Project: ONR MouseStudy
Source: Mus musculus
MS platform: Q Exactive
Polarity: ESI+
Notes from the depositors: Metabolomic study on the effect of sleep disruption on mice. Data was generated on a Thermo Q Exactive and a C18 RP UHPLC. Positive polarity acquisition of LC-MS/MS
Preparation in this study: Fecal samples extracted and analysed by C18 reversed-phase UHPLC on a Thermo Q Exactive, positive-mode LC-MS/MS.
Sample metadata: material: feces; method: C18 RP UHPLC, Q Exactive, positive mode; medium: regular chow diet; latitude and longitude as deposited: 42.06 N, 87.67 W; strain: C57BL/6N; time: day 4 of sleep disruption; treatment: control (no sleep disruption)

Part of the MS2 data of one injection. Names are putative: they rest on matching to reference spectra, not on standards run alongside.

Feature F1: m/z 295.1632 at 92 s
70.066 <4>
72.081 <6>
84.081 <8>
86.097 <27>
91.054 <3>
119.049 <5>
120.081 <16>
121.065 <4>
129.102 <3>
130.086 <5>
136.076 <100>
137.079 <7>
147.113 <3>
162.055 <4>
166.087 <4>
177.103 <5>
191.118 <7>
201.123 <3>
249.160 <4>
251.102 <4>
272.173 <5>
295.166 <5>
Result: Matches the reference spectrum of H-Tyr-Leu-OH. Formula C15H22N2O4, ion [M+H]+, structure CC(C)CC(NC(=O)C(N)Cc1ccc(O)cc1)C(=O)O. A positional isomer or stereoisomer could give the same spectrum. (Organic acids and derivatives / Carboxylic acids and derivatives).
Fragment ions: 295.166: C15H23N2O4+ (precursor); 249.160: C14H21N2O2+ (CH2O2 lost); 177.103: C10H13N2O+; 166.087: C9H12NO2+; 136.076: C8H10NO+; 130.086: C6H12NO2+; 129.102: C6H13N2O+; 121.065: C8H9O+; 120.081: C8H10N+; 119.049: C8H7O+; 91.054: C7H7+; 86.097: C5H12N+; 84.081: C5H10N+; 72.081: C4H10N+; 70.066: C4H8N+

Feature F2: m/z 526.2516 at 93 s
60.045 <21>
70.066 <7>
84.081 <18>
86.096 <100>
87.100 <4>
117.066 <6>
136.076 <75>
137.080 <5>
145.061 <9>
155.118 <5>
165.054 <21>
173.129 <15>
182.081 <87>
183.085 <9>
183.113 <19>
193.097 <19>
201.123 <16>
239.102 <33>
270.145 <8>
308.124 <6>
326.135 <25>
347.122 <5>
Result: Likely formula C23H35N5O9 ([M+H]+, ion C23H36N5O9+). Class: Polypeptides.
Fragment ions: 326.135: C14H20N3O6+; 308.124: C14H18N3O5+; 270.145: C12H20N3O4+; 239.102: C11H15N2O4+; 201.123: C9H17N2O3+; 193.097: C10H13N2O2+; 183.113: C9H15N2O2+; 182.081: C9H12NO3+; 173.129: C8H17N2O2+; 165.054: C9H9O3+; 155.118: C8H15N2O+; 145.061: C5H9N2O3+; 136.076: C8H10NO+; 117.066: C4H9N2O2+; 86.096: C5H12N+; 84.081: C5H10N+; 70.066: C4H8N+; 60.045: C2H6NO+
Candidates for C23H35N5O9 [M+H]+, with the chance of each: CC(C)CC(N)C(=O)NC(CO)C(=O)NC(CO)C(=O)NCC(=O)NC(Cc1ccc(O)cc1)C(=O)O (in silico) 21%; something else 79%

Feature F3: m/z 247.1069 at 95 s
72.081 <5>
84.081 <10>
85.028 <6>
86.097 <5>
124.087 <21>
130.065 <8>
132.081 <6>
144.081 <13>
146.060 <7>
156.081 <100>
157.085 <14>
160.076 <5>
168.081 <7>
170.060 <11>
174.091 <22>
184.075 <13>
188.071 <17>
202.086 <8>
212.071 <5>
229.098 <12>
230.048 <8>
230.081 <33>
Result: Likely formula C13H14N2O3 ([M+H]+, ion C13H15N2O3+).
Fragment ions: 230.081: C13H12NO3+ (NH3 lost); 229.098: C13H13N2O2+ (H2O lost); 212.071: C13H10NO2+ (H2O + NH3 lost); 202.086: C12H12NO2+ (CH3NO lost); 188.071: C11H10NO2+ (C2H5NO lost); 184.075: C12H10NO+ (CH5NO2 lost); 174.091: C11H12NO+ (C2H3NO2 lost); 170.060: C11H8NO+ (C2H7NO2 lost); 168.081: C12H10N+ (CH5NO3 lost); 160.076: C10H10NO+ (C3H5NO2 lost); 156.081: C11H10N+ (C2H5NO3 lost); 146.060: C9H8NO+; 144.081: C10H10N+; 132.081: C9H10N+; 130.065: C9H8N+; 85.028: C4H5O2+; 84.081: C5H10N+; 72.081: C4H10N+
Candidates for C13H14N2O3 [M+H]+, with the chance of each: O=C(O)C1Cc2c([nH]c3ccccc23)C(CO)N1 43%; 2-amino-5-(1H-indol-3-yl)-4-oxopentanoic acid, NC(CC(=O)Cc1c[nH]c2ccccc12)C(=O)O 4%; something else 53%

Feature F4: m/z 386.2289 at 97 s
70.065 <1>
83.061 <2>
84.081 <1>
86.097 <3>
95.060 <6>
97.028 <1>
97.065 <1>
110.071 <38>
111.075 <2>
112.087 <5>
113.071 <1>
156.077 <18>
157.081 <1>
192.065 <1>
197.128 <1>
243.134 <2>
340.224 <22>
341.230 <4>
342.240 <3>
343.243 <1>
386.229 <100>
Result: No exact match. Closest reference: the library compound, CCCCCC(C)NC(Cc1cnc[nH]1)C(=O)O ([M+H]+ 254.1863), shifted by +132.0423 (+C5H8O4). That gives C18H31N3O6 ([M+H]+). The link is tentative.
Fragment ions: 386.229: C18H32N3O6+ (precursor); 342.240: C17H32N3O4+ (CO2 lost); 340.224: C17H30N3O4+ (CH2O2 lost); 156.077: C6H10N3O2+; 112.087: C5H10N3+; 110.071: C5H8N3+; 95.060: C5H7N2+; 83.061: C4H7N2+

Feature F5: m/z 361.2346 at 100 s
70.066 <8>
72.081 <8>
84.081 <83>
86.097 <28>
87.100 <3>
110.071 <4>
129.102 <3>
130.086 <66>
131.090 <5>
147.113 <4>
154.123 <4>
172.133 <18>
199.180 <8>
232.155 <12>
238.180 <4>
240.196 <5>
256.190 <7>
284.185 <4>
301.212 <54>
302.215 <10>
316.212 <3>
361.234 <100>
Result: Likely formula C17H32N2O6 ([M+H]+, ion C17H33N2O6+). Class: Carboxylic acids and derivatives.
Fragment ions: 361.234: C17H33N2O6+ (precursor); 301.212: C15H29N2O4+ (C2H4O2 lost); 284.185: C15H26NO4+ (C2H7NO2 lost); 256.190: C14H26NO3+; 240.196: C14H26NO2+; 238.180: C14H24NO2+; 232.155: C11H22NO4+; 199.180: C11H23N2O+; 172.133: C9H18NO2+; 154.123: C9H16NO+; 147.113: C6H15N2O2+; 130.086: C6H12NO2+; 86.097: C5H12N+; 84.081: C5H10N+; 72.081: C4H10N+; 70.066: C4H8N+

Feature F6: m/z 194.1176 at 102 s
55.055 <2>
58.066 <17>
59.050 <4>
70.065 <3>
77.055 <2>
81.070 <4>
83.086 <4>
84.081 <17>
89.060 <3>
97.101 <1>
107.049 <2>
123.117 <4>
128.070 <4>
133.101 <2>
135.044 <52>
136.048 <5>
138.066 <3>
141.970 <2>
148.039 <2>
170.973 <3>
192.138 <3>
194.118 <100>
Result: Composition C11H16NO2+; not identified further.
Fragment ions: 194.118: C11H16NO2+ (precursor); 135.044: C8H7O2+ (C3H9N lost); 133.101: C10H13+ (CH3NO2 lost); 128.070: C6H10NO2+ (C5H6 lost); 123.117: C9H15+ (C2HNO2 lost); 107.049: C7H7O+ (C4H9NO lost); 84.081: C5H10N+; 83.086: C6H11+; 81.070: C6H9+; 70.065: C4H8N+; 59.050: C3H7O+; 58.066: C3H8N+
Candidates for C11H16NO2 [M]+, with the chance of each: (3-carboxyphenyl)methyl-trimethylazanium, C[N+](C)(C)Cc1cccc(C(=O)O)c1 24%; (4-carboxyphenyl)methyl-trimethylazanium, C[N+](C)(C)Cc1ccc(C(=O)O)cc1 23%; something else 53%

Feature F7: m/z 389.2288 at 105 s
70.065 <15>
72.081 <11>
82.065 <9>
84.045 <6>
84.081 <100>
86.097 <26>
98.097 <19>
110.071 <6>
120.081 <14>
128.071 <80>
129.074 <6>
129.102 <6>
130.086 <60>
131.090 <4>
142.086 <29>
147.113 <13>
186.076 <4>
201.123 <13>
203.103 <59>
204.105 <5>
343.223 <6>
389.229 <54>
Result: Likely formula C18H32N2O7 ([M+H]+, ion C18H33N2O7+). Class: Carboxylic acids and derivatives.
Fragment ions: 389.229: C18H33N2O7+ (precursor); 343.223: C17H31N2O5+ (CH2O2 lost); 203.103: C8H15N2O4+; 201.123: C9H17N2O3+; 186.076: C8H12NO4+; 147.113: C6H15N2O2+; 142.086: C7H12NO2+; 130.086: C6H12NO2+; 129.102: C6H13N2O+; 128.071: C6H10NO2+; 120.081: C8H10N+; 98.097: C6H12N+; 86.097: C5H12N+; 84.081: C5H10N+; 84.045: C4H6NO+; 82.065: C5H8N+; 72.081: C4H10N+; 70.065: C4H8N+

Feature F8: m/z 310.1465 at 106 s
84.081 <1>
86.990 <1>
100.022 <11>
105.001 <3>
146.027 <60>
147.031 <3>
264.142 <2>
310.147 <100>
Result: Best formula C16H23NO3S as [M+H]+; not identified further.
Fragment ions: 310.147: C16H24NO3S+ (precursor); 146.027: C5H8NO2S+; 105.001: C3H5O2S+; 100.022: C4H6NS+

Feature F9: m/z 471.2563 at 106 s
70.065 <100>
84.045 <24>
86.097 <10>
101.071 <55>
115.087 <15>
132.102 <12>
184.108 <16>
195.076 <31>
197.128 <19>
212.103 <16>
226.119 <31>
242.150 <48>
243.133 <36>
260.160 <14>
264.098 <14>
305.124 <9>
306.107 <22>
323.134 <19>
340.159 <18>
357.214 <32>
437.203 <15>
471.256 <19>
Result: Likely formula C20H34N6O7 ([M+H]+, ion C20H35N6O7+).
Fragment ions: 471.256: C20H35N6O7+ (precursor); 357.214: C16H29N4O5+; 323.134: C14H19N4O5+; 264.098: C12H14N3O4+; 260.160: C11H22N3O4+; 243.133: C11H19N2O4+; 242.150: C11H20N3O3+; 226.119: C10H16N3O3+; 212.103: C9H14N3O3+; 197.128: C10H17N2O2+; 195.076: C9H11N2O3+; 184.108: C8H14N3O2+; 132.102: C6H14NO2+; 115.087: C5H11N2O+; 101.071: C4H9N2O+; 86.097: C5H12N+; 84.045: C4H6NO+; 70.065: C4H8N+
Candidates for C20H34N6O7 [M+H]+, with the chance of each: CC(C)CC(NC(=O)C(CCC(N)=O)NC(=O)C1CCCN1C(=O)C(N)CC(N)=O)C(=O)O (in silico) 9%; CCC(C)C(NC(=O)C(CCC(N)=O)NC(=O)C1CCCN1C(=O)C(N)CC(N)=O)C(=O)O (in silico) 4%; something else 87%

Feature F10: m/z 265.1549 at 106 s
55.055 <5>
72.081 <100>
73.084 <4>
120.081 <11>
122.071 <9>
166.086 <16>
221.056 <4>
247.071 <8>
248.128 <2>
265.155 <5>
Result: Neutral formula C14H20N2O3 ([M+H]+); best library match Valylphenylalanine, SMILES CC(C)C(N)C(O)=NC(Cc1ccccc1)C(=O)O. No standard was run, so an isomer is possible. (Organic acids and derivatives / Carboxylic acids and derivatives).
Fragment ions: 265.155: C14H21N2O3+ (precursor); 166.086: C9H12NO2+ (C5H9NO lost); 120.081: C8H10N+ phenylalanine immonium; 72.081: C4H10N+ from *C(N)C(C)C; 55.055: C4H7+

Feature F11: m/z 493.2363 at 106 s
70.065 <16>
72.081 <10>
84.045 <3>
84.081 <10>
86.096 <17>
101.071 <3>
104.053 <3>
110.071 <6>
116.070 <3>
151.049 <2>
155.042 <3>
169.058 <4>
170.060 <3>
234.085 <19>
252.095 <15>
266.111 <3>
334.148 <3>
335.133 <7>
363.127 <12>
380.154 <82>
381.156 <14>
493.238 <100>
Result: Likely formula C20H34N6O7 ([M+Na]+, ion C20H34N6NaO7+).
Fragment ions: 493.238: C20H34N6NaO7+ (precursor); 363.127: C14H20N4NaO6+; 234.085: C9H13N3NaO3+; 169.058: C5H10N2NaO3+; 110.071: C5H8N3+; 86.096: C5H12N+; 84.081: C5H10N+; 72.081: C4H10N+; 70.065: C4H8N+
Candidates for C20H34N6O7 [M+Na]+, with the chance of each: CCC(C)C(NC(=O)C(CCC(N)=O)NC(=O)C1CCCN1C(=O)C(N)CC(N)=O)C(=O)O (in silico) 10%; something else 90%

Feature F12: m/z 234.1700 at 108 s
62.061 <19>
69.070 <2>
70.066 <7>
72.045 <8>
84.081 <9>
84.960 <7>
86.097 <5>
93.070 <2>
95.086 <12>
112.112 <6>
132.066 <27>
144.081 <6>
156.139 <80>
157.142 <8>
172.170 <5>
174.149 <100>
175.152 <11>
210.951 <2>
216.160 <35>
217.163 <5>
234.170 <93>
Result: Likely formula C11H23NO4 ([M+H]+, ion C11H24NO4+).
Fragment ions: 234.170: C11H24NO4+ (precursor); 216.160: C11H22NO3+ (H2O lost); 174.149: C9H20NO2+ (C2H4O2 lost); 172.170: C10H22NO+ (CH2O3 lost); 156.139: C9H18NO+ (C2H6O3 lost); 132.066: C5H10NO3+; 112.112: C7H14N+; 95.086: C7H11+; 86.097: C5H12N+; 84.081: C5H10N+; 72.045: C3H6NO+; 70.066: C4H8N+; 62.061: C2H8NO+
Candidates for C11H23NO4 [M+H]+, with the chance of each: CCCCCC(O)C(CC(=O)O)NCCO (in silico) 11%; something else 89%

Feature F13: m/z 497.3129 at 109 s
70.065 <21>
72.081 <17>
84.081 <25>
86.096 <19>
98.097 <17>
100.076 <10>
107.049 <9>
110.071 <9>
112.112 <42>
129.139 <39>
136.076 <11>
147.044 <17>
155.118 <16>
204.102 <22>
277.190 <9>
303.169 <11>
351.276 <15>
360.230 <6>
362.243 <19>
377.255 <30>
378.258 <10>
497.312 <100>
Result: Likely formula C28H40N4O4 ([M+H]+, ion C28H41N4O4+).
Fragment ions: 497.312: C28H41N4O4+ (precursor); 377.255: C20H33N4O3+; 362.243: C20H32N3O3+; 351.276: C19H35N4O2+; 303.169: C17H23N2O3+; 277.190: C16H25N2O2+; 204.102: C12H14NO2+; 155.118: C8H15N2O+; 147.044: C9H7O2+; 136.076: C8H10NO+; 129.139: C7H17N2+; 112.112: C7H14N+; 110.071: C5H8N3+; 107.049: C7H7O+; 100.076: C5H10NO+; 98.097: C6H12N+; 86.096: C5H12N+; 84.081: C5H10N+; 72.081: C4H10N+; 70.065: C4H8N+
Candidates for C28H40N4O4 [M+H]+, with the chance of each: O=C1CC(c2ccc(O)cc2)NCCCNCCCCN(C(=O)CCc2ccc(O)cc2)CCCN1 (in silico) 20%; something else 80%

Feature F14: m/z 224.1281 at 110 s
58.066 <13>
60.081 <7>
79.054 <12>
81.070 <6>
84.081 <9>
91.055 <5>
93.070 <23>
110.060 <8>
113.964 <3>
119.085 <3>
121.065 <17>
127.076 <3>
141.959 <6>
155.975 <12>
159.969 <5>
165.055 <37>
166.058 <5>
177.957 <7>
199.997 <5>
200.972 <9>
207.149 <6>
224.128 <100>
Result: Composition C12H18NO3+; not identified further.
Fragment ions: 224.128: C12H18NO3+ (precursor); 165.055: C9H9O3+ (C3H9N lost); 127.076: C7H11O2+ (C5H7NO lost); 121.065: C8H9O+; 119.085: C9H11+; 110.060: C6H8NO+; 93.070: C7H9+; 91.055: C7H7+; 84.081: C5H10N+; 81.070: C6H9+; 79.054: C6H7+; 60.081: C3H10N+; 58.066: C3H8N+

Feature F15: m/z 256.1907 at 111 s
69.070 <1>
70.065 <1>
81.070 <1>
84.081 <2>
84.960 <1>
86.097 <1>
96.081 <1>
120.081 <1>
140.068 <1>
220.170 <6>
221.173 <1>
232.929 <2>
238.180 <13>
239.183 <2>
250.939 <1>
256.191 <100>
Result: Likely formula C14H25NO3 ([M+H]+, ion C14H26NO3+).
Fragment ions: 256.191: C14H26NO3+ (precursor); 238.180: C14H24NO2+ (H2O lost); 220.170: C14H22NO+ (2 H2O lost); 120.081: C8H10N+; 96.081: C6H10N+; 86.097: C5H12N+; 84.081: C5H10N+; 81.070: C6H9+; 70.065: C4H8N+; 69.070: C5H9+

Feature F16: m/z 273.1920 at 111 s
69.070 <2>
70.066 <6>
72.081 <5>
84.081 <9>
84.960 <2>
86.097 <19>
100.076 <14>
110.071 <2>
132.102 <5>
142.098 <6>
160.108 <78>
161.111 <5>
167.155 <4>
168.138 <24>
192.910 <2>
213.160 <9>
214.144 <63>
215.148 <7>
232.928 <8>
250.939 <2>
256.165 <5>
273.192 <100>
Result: Likely formula C12H24N4O3 ([M+H]+, ion C12H25N4O3+). Class: Carboxylic acids and derivatives.
Fragment ions: 273.192: C12H25N4O3+ (precursor); 256.165: C12H22N3O3+ (NH3 lost); 214.144: C11H20NO3+ (CH5N3 lost); 213.160: C11H21N2O2+ (CH4N2O lost); 168.138: C10H18NO+; 167.155: C10H19N2+; 160.108: C6H14N3O2+; 142.098: C6H12N3O+; 132.102: C6H14NO2+; 100.076: C5H10NO+; 86.097: C5H12N+; 84.081: C5H10N+; 72.081: C4H10N+; 70.066: C4H8N+
Candidates for C12H24N4O3 [M+H]+, with the chance of each: CCC(C)C(NC(=O)CCCCNC(=N)N)C(=O)O (in silico) 18%; CC(C)CC(NC(=O)CCCCNC(=N)N)C(=O)O (in silico) 4%; something else 78%

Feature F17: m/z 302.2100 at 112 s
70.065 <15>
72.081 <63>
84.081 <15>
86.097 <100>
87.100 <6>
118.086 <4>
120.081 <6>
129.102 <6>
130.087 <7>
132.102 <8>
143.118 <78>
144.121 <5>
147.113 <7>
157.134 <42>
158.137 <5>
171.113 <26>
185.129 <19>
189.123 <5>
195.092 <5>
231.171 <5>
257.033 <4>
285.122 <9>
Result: Likely formula C14H27N3O4 ([M+H]+, ion C14H28N3O4+).
Fragment ions: 231.171: C11H23N2O3+ (C3H5NO lost); 189.123: C8H17N2O3+; 185.129: C9H17N2O2+; 171.113: C8H15N2O2+; 157.134: C8H17N2O+; 147.113: C6H15N2O2+; 143.118: C7H15N2O+; 132.102: C6H14NO2+; 130.087: C6H12NO2+; 129.102: C6H13N2O+; 120.081: C8H10N+; 118.086: C5H12NO2+; 86.097: C5H12N+; 84.081: C5H10N+; 72.081: C4H10N+; 70.065: C4H8N+
Candidates for C14H27N3O4 [M+H]+, with the chance of each: Ala-Val-Ile, CCC(C)C(NC(=O)C(NC(=O)C(C)N)C(C)C)C(=O)O 17%; Ala-Val-Leu, CC(C)CC(NC(=O)C(NC(=O)C(C)N)C(C)C)C(=O)O 12%; something else 71%

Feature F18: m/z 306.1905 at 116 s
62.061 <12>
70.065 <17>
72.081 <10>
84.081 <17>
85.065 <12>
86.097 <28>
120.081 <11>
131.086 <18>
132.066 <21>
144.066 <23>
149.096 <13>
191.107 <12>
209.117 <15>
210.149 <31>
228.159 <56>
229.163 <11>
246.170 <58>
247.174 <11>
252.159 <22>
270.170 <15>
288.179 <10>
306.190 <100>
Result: Likely formula C14H27NO6 ([M+H]+, ion C14H28NO6+).
Fragment ions: 306.190: C14H28NO6+ (precursor); 270.170: C14H24NO4+ (2 H2O lost); 252.159: C14H22NO3+ (3 H2O lost); 246.170: C12H24NO4+ (C2H4O2 lost); 228.159: C12H22NO3+ (C2H6O3 lost); 210.149: C12H20NO2+ (C2H8O4 lost); 209.117: C12H17O3+ (C2H11NO3 lost); 191.107: C12H15O2+; 149.096: C10H13O+; 144.066: C6H10NO3+; 132.066: C5H10NO3+; 131.086: C10H11+; 120.081: C8H10N+; 86.097: C5H12N+; 85.065: C5H9O+; 84.081: C5H10N+; 72.081: C4H10N+; 70.065: C4H8N+; 62.061: C2H8NO+

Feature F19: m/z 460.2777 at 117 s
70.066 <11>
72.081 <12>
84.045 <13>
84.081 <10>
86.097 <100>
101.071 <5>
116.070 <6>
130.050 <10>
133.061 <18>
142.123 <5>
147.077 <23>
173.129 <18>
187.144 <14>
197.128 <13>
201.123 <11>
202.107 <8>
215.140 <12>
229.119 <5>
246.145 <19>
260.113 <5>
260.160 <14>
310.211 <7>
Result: Likely formula C20H37N5O7 ([M+H]+, ion C20H38N5O7+).
Fragment ions: 310.211: C16H28N3O3+; 260.160: C11H22N3O4+; 260.113: C11H18NO6+; 246.145: C10H20N3O4+; 229.119: C10H17N2O4+; 215.140: C10H19N2O3+; 202.107: C9H16NO4+; 201.123: C9H17N2O3+; 197.128: C10H17N2O2+; 187.144: C9H19N2O2+; 173.129: C8H17N2O2+; 147.077: C5H11N2O3+; 142.123: C8H16NO+; 133.061: C4H9N2O3+; 130.050: C5H8NO3+; 116.070: C5H10NO2+; 101.071: C4H9N2O+; 86.097: C5H12N+; 84.081: C5H10N+; 84.045: C4H6NO+; 72.081: C4H10N+; 70.066: C4H8N+

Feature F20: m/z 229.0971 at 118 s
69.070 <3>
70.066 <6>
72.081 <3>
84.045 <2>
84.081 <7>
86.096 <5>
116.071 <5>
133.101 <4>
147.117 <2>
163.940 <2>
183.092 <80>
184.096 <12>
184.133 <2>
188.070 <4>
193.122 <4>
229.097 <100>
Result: Tentative composition C13H13N2O2+.
Fragment ions: 229.097: C13H13N2O2+ (precursor); 188.070: C11H10NO2+ (C2H3N lost); 183.092: C12H11N2+ (CH2O2 lost); 133.101: C10H13+ (C3N2O2 lost); 70.066: C4H8N+
Candidates for C13H12N2O2 [M+H]+, with the chance of each: CC1=NC(C(=O)O)Cc2c1[nH]c1ccccc21 32%; something else 68%
